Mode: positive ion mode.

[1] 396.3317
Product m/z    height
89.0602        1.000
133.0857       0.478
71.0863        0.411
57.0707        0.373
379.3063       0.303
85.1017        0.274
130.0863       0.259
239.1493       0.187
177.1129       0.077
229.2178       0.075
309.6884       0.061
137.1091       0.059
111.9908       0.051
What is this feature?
Composition C20H46NO6+; not identified further. Class: Organooxygen compounds. Estimated probability 1.00. Collision energy 27.5.
Peak formulas, by exact mass: 57.0707: C4H9+ | 71.0863: C5H11+ | 85.1017: C6H13+ | 89.0602: C4H9O2+ | 133.0857: C6H13O3+ | 177.1129: C8H17O4+ | 239.1493: C10H23O6+ | 379.3063: C20H43O6+

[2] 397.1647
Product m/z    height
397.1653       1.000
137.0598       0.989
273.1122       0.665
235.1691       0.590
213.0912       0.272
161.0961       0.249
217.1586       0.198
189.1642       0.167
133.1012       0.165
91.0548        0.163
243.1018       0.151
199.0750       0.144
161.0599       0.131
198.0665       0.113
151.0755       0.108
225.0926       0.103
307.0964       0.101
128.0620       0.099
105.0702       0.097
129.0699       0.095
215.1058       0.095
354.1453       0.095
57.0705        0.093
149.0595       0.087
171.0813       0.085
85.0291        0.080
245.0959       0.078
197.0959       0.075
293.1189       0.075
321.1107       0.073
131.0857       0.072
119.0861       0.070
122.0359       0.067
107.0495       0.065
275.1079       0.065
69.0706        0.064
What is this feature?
Ion formula probably C23H25O6+. Estimated probability 0.78. Collision energy 27.5.
Peak formulas, by exact mass: 57.0705: C4H9+ | 69.0706: C5H9+ | 85.0291: C4H5O2+ | 91.0548: C7H7+ | 105.0702: C8H9+ | 107.0495: C7H7O+ | 119.0861: C9H11+ | 128.0620: C10H8+• | 129.0699: C10H9+ | 131.0857: C10H11+ | 133.1012: C10H13+ | 137.0598: C8H9O2+ | 149.0595: C9H9O2+ | 151.0755: C9H11O2+ | 161.0599: C10H9O2+ | 161.0961: C11H13O+ | 171.0813: C12H11O+ | 197.0959: C14H13O+ | 199.0750: C13H11O2+ | 213.0912: C14H13O2+ | 217.1586: C15H21O+ | 243.1018: C15H15O3+ | 245.0959: C18H13O+ | 273.1122: C16H17O4+ | 275.1079: C19H15O2+ | 307.0964: C19H15O4+ | 397.1653: C23H25O6+ precursor

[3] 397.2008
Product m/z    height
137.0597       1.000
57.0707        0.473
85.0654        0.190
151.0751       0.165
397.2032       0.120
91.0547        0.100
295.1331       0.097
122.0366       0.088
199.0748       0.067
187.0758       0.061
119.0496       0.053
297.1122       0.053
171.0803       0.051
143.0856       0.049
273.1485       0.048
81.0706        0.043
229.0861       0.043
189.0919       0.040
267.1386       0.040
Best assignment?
Composition C24H29O5+; not identified further. Estimated probability 0.98. Collision energy 27.5.
Peak formulas, by exact mass: 57.0707: C4H9+ | 81.0706: C6H9+ | 85.0654: C5H9O+ | 91.0547: C7H7+ | 119.0496: C8H7O+ | 137.0597: C8H9O2+ | 143.0856: C11H11+ | 151.0751: C9H11O2+ | 171.0803: C12H11O+ | 187.0758: C12H11O2+ | 189.0919: C12H13O2+ | 199.0748: C13H11O2+ | 229.0861: C14H13O3+ | 267.1386: C18H19O2+ | 273.1485: C17H21O3+ | 295.1331: C19H19O3+ | 297.1122: C18H17O4+ | 397.2032: C24H29O5+ precursor

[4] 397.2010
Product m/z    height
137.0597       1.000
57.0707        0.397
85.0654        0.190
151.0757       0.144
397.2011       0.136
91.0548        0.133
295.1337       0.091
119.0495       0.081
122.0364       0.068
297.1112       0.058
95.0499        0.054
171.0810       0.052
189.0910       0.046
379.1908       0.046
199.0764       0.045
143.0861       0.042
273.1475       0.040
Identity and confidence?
Composition C24H29O5+; not identified further. Estimated probability 0.98. Collision energy 27.5.
Peak formulas, by exact mass: 57.0707: C4H9+ | 85.0654: C5H9O+ | 91.0548: C7H7+ | 95.0499: C6H7O+ | 119.0495: C8H7O+ | 137.0597: C8H9O2+ | 143.0861: C11H11+ | 151.0757: C9H11O2+ | 171.0810: C12H11O+ | 189.0910: C12H13O2+ | 199.0764: C13H11O2+ | 295.1337: C19H19O3+ | 379.1908: C24H27O4+ | 397.2011: C24H29O5+ precursor

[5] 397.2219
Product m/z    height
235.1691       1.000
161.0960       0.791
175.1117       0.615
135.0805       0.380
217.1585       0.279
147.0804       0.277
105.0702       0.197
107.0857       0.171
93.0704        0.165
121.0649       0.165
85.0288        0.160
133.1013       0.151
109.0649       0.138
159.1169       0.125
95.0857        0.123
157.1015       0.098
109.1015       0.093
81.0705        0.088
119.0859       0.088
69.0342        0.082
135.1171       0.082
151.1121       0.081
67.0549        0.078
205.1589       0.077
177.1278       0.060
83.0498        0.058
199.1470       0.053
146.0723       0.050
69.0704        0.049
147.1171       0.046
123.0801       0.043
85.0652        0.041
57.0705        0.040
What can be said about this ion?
Likely formula C21H32O7 ([M+H]+, ion C21H33O7+). Estimated probability 0.93. Collision energy 27.5.
Peak formulas, by exact mass: 57.0705: C4H9+ | 67.0549: C5H7+ | 69.0342: C4H5O+ | 69.0704: C5H9+ | 81.0705: C6H9+ | 83.0498: C5H7O+ | 85.0288: C4H5O2+ | 85.0652: C5H9O+ | 93.0704: C7H9+ | 95.0857: C7H11+ | 105.0702: C8H9+ | 107.0857: C8H11+ | 109.0649: C7H9O+ | 109.1015: C8H13+ | 119.0859: C9H11+ | 121.0649: C8H9O+ | 123.0801: C8H11O+ | 133.1013: C10H13+ | 135.0805: C9H11O+ | 135.1171: C10H15+ | 147.0804: C10H11O+ | 147.1171: C11H15+ | 151.1121: C10H15O+ | 157.1015: C12H13+ | 159.1169: C12H15+ | 161.0960: C11H13O+ | 175.1117: C12H15O+ | 177.1278: C12H17O+ | 205.1589: C14H21O+ | 217.1585: C15H21O+ | 235.1691: C15H23O2+

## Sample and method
Source given for the study: Ginkgo biloba
MS platform: Q Exactive
Study: Reference metabolome of Ginkgo biloba, several tissues, redundant spectra removed
